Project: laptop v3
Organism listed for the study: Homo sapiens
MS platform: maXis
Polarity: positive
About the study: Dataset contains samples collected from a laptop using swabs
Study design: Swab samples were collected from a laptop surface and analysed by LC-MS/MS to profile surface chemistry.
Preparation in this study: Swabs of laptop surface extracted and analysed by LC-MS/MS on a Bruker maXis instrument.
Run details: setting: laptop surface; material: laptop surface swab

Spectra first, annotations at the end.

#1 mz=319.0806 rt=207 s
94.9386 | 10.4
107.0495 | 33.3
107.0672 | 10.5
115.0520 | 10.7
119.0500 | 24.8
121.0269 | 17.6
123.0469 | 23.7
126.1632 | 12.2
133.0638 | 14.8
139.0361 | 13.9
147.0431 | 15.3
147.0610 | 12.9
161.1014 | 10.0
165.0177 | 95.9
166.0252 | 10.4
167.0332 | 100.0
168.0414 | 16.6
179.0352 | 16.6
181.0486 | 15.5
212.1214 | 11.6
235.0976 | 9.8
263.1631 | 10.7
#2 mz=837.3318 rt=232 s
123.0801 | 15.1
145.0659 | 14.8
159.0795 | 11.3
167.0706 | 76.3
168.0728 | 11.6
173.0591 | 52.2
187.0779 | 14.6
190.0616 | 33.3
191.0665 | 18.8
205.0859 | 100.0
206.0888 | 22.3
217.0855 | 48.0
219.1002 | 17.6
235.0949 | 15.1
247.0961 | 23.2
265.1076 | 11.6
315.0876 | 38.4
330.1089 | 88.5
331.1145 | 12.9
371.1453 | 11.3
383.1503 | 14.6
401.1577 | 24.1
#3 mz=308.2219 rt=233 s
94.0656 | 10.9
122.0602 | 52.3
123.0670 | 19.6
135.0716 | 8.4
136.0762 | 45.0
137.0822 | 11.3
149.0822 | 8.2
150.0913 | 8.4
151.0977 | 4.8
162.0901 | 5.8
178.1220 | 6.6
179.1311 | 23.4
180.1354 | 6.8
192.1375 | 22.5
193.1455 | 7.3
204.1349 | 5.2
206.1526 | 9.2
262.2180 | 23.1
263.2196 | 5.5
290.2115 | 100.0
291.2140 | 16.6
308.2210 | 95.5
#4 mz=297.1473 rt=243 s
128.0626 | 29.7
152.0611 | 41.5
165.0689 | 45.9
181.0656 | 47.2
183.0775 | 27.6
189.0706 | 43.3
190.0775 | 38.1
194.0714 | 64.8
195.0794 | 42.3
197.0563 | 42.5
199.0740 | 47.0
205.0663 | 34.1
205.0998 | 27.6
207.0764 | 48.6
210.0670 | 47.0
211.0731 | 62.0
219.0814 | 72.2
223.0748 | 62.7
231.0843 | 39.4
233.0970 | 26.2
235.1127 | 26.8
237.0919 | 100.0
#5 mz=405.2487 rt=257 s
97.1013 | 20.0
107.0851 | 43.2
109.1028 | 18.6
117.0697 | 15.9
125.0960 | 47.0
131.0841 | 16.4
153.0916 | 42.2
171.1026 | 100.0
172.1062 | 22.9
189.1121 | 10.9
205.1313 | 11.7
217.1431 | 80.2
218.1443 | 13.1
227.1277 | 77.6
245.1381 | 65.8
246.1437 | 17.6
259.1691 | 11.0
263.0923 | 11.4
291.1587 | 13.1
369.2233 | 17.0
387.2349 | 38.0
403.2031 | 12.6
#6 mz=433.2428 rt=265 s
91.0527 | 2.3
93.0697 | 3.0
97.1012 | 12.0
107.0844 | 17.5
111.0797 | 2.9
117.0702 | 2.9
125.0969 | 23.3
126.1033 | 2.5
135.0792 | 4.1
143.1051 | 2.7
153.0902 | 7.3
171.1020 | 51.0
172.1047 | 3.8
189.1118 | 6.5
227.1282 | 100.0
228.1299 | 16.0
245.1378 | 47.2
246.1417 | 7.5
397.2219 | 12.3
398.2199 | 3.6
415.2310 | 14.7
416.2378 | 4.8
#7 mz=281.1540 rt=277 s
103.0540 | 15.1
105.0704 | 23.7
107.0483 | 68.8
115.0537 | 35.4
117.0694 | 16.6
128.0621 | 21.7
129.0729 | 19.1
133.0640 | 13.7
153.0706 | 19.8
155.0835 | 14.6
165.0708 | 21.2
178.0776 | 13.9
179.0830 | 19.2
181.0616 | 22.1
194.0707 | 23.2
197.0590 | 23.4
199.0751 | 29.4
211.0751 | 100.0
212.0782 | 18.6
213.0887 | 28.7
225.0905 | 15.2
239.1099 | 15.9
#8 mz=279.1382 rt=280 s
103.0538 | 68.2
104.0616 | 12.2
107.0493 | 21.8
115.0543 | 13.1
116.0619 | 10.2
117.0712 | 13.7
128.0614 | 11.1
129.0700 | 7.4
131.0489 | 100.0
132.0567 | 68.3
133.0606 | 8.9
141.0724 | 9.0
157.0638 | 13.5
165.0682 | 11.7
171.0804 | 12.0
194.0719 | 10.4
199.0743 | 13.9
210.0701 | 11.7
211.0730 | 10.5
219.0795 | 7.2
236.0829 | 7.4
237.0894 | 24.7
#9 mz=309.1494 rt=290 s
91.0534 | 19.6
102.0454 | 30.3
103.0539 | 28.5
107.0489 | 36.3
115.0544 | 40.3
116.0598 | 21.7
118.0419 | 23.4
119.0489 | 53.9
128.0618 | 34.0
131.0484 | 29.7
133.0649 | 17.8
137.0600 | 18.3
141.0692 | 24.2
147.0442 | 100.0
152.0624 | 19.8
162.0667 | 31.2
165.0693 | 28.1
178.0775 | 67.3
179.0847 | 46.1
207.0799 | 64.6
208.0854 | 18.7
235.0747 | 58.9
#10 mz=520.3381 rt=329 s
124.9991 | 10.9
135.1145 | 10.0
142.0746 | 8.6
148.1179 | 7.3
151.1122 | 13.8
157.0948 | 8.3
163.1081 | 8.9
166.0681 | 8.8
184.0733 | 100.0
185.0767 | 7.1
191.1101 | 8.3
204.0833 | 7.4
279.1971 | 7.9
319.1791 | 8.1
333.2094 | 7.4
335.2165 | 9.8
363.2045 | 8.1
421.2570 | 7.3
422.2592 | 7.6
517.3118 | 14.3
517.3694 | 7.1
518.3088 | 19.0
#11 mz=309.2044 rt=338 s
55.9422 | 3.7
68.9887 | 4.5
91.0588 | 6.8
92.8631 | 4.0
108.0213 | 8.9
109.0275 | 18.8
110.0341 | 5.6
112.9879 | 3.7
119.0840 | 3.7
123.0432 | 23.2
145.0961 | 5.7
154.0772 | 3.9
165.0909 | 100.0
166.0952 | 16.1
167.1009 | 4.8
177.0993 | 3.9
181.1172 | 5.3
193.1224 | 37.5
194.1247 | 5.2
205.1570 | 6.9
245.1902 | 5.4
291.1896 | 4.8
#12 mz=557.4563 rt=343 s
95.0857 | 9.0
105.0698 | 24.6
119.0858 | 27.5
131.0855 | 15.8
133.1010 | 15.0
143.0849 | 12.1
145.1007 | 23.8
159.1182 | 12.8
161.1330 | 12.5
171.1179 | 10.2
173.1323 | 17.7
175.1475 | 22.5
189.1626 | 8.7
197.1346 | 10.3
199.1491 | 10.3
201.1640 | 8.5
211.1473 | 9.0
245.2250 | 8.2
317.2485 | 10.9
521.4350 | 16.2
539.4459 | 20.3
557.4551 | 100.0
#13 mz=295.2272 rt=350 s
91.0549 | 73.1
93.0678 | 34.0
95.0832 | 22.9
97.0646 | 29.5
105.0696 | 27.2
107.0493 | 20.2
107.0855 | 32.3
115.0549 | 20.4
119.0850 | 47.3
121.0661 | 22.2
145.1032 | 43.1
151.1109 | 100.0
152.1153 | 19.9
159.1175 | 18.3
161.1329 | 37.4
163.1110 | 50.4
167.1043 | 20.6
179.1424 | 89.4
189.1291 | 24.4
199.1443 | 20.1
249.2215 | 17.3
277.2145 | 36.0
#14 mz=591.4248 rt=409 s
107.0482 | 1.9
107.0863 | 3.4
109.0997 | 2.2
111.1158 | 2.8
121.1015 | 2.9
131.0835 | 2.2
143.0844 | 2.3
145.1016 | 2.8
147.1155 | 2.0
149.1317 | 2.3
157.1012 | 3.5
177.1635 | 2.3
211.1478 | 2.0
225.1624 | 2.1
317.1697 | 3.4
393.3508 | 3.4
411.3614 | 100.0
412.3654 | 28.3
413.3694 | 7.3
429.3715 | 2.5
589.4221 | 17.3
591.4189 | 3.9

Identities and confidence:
1 (319.0806): Composition C16H15O7+; not identified further.
Fragment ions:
m/z 107.0495 C7H7O+
m/z 119.0500 C8H7O+
m/z 133.0638 C9H9O+
m/z 147.0431 C9H7O2+
m/z 165.0177 C8H5O4+
m/z 166.0252 C8H6O4+•
m/z 167.0332 C8H7O4+
m/z 168.0414 C8H8O4+•
m/z 181.0486 C9H9O4+
m/z 235.0976 C13H15O4+
2 (837.3318): Composition C44H53O16+; not identified further.
Fragment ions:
m/z 123.0801 C8H11O+
m/z 159.0795 C11H11O+
m/z 167.0706 C9H11O3+
m/z 173.0591 C11H9O2+
m/z 190.0616 C11H10O3+•
m/z 205.0859 C12H13O3+
m/z 217.0855 C13H13O3+
m/z 219.1002 C13H15O3+
m/z 235.0949 C13H15O4+
m/z 247.0961 C14H15O4+
m/z 265.1076 C14H17O5+
m/z 315.0876 C17H15O6+
m/z 330.1089 C18H18O6+•
m/z 383.1503 C22H23O6+
m/z 401.1577 C22H25O7+
Candidates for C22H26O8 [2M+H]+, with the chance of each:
0.30 syringaresinol, COc1cc(C2OCC3C(c4cc(OC)c(O)c(OC)c4)OCC23)cc(OC)c1O
0.70 other
3 (308.2219): Likely formula C18H29NO3 ([M+H]+, ion C18H30NO3+). Likely class: Pyridines and derivatives.
Fragment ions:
m/z 94.0656 C6H8N+
m/z 122.0602 C7H8NO+
m/z 123.0670 C7H9NO+•
m/z 136.0762 C8H10NO+
m/z 150.0913 C9H12NO+
m/z 178.1220 C11H16NO+
m/z 179.1311 C11H17NO+•
m/z 192.1375 C12H18NO+
m/z 206.1526 C13H20NO+
m/z 262.2180 C17H28NO+
m/z 290.2115 C18H28NO2+
m/z 308.2210 C18H30NO3+ precursor
4 (297.1473): Tentative composition C19H21O3+.
Fragment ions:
m/z 128.0626 C10H8+•
m/z 152.0611 C12H8+•
m/z 165.0689 C13H9+
m/z 181.0656 C13H9O+
m/z 190.0775 C15H10+•
m/z 194.0714 C14H10O+•
m/z 195.0794 C14H11O+
m/z 199.0740 C13H11O2+
m/z 205.0998 C16H13+
m/z 210.0670 C14H10O2+•
m/z 219.0814 C16H11O+
m/z 223.0748 C15H11O2+
m/z 233.0970 C17H13O+
m/z 235.1127 C17H15O+
m/z 237.0919 C16H13O2+
5 (405.2487): Likely formula C20H36O8 ([M+H]+, ion C20H37O8+).
Fragment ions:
m/z 97.1013 C7H13+
m/z 107.0851 C8H11+
m/z 117.0697 C9H9+
m/z 125.0960 C8H13O+
m/z 153.0916 C9H13O2+
m/z 171.1026 C9H15O3+
m/z 189.1121 C9H17O4+
m/z 217.1431 C11H21O4+
m/z 227.1277 C12H19O4+
m/z 245.1381 C12H21O5+
m/z 259.1691 C17H23O2+
m/z 291.1587 C17H23O4+
6 (433.2428): Tentative composition C21H37O9+.
Fragment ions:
m/z 97.1012 C7H13+
m/z 125.0969 C8H13O+
m/z 153.0902 C9H13O2+
m/z 171.1020 C9H15O3+
m/z 189.1118 C9H17O4+
m/z 227.1282 C12H19O4+
m/z 245.1378 C12H21O5+
m/z 397.2219 C21H33O7+
m/z 415.2310 C21H35O8+
7 (281.1540): Composition C19H21O2+; not identified further.
Fragment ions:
m/z 103.0540 C8H7+
m/z 105.0704 C8H9+
m/z 107.0483 C7H7O+
m/z 115.0537 C9H7+
m/z 117.0694 C9H9+
m/z 128.0621 C10H8+•
m/z 133.0640 C9H9O+
m/z 153.0706 C12H9+
m/z 165.0708 C13H9+
m/z 178.0776 C14H10+•
m/z 197.0590 C13H9O2+
m/z 199.0751 C13H11O2+
m/z 211.0751 C14H11O2+
m/z 225.0905 C15H13O2+
Candidates, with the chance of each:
0.30 Oc1ccc2cc1Oc1ccc(cc1)CCCC=CCC2 as [M+H]+
0.05 Acerogenin B, Oc1ccc2cc1Oc1ccc(cc1)CCCCC(O)CC2 as [M+H-H2O]+
0.65 other
8 (279.1382): Composition C19H19O2+; not identified further.
Fragment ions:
m/z 103.0538 C8H7+
m/z 104.0616 C8H8+•
m/z 107.0493 C7H7O+
m/z 115.0543 C9H7+
m/z 116.0619 C9H8+•
m/z 128.0614 C10H8+•
m/z 129.0700 C10H9+
m/z 131.0489 C9H7O+
m/z 132.0567 C9H8O+•
m/z 157.0638 C11H9O+
m/z 171.0804 C12H11O+
m/z 194.0719 C14H10O+•
m/z 199.0743 C13H11O2+
m/z 219.0795 C16H11O+
m/z 237.0894 C16H13O2+
9 (309.1494): Composition C20H21O3+; not identified further.
Fragment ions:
m/z 91.0534 C7H7+
m/z 102.0454 C8H6+•
m/z 103.0539 C8H7+
m/z 107.0489 C7H7O+
m/z 115.0544 C9H7+
m/z 118.0419 C8H6O+•
m/z 119.0489 C8H7O+
m/z 128.0618 C10H8+•
m/z 131.0484 C9H7O+
m/z 133.0649 C9H9O+
m/z 137.0600 C8H9O2+
m/z 141.0692 C11H9+
m/z 147.0442 C9H7O2+
m/z 152.0624 C12H8+•
m/z 162.0667 C10H10O2+•
m/z 165.0693 C13H9+
m/z 178.0775 C14H10+•
m/z 179.0847 C14H11+
m/z 207.0799 C15H11O+
m/z 235.0747 C16H11O2+
10 (520.3381): Lipid: LPC 18:2 (C26H50NO7P, [M+H]+). Double-bond position and branching are not determined.
Fragment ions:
m/z 124.9991 C2H6O4P+
m/z 151.1122 C10H15O+
m/z 184.0733 C5H15NO4P+
m/z 279.1971 C17H27O3+
11 (309.2044): Likely formula C18H28O4 ([M+H]+, ion C18H29O4+).
Fragment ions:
m/z 109.0275 C6H5O2+
m/z 123.0432 C7H7O2+
m/z 165.0909 C10H13O2+
m/z 193.1224 C12H17O2+
m/z 245.1902 C17H25O+
12 (557.4563): Composition C36H61O4+; not identified further.
Fragment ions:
m/z 95.0857 C7H11+
m/z 105.0698 C8H9+
m/z 119.0858 C9H11+
m/z 131.0855 C10H11+
m/z 133.1010 C10H13+
m/z 143.0849 C11H11+
m/z 145.1007 C11H13+
m/z 161.1330 C12H17+
m/z 173.1323 C13H17+
m/z 175.1475 C13H19+
m/z 189.1626 C14H21+
m/z 199.1491 C15H19+
m/z 201.1640 C15H21+
m/z 211.1473 C16H19+
m/z 245.2250 C18H29+
m/z 317.2485 C21H33O2+
m/z 521.4350 C36H57O2+
m/z 539.4459 C36H59O3+
m/z 557.4551 C36H61O4+ precursor
13 (295.2272): Composition C18H31O3+; not identified further.
Fragment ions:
m/z 91.0549 C7H7+
m/z 97.0646 C6H9O+
m/z 105.0696 C8H9+
m/z 107.0493 C7H7O+
m/z 107.0855 C8H11+
m/z 115.0549 C9H7+
m/z 119.0850 C9H11+
m/z 151.1109 C10H15O+
m/z 159.1175 C12H15+
m/z 161.1329 C12H17+
m/z 163.1110 C11H15O+
m/z 179.1424 C12H19O+
m/z 249.2215 C17H29O+
m/z 277.2145 C18H29O2+
14 (591.4248): Likely formula C35H58O7 ([M+H]+, ion C35H59O7+).
Fragment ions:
m/z 411.3614 C29H47O+
m/z 591.4189 C35H59O7+ precursor
Candidates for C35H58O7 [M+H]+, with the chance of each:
0.47 CCC(CCC(C)C1CCC2C3C(=O)C=C4CC(OC5OC(CO)C(O)C(O)C5O)CCC4(C)C3CCC12C)C(C)C
0.53 other
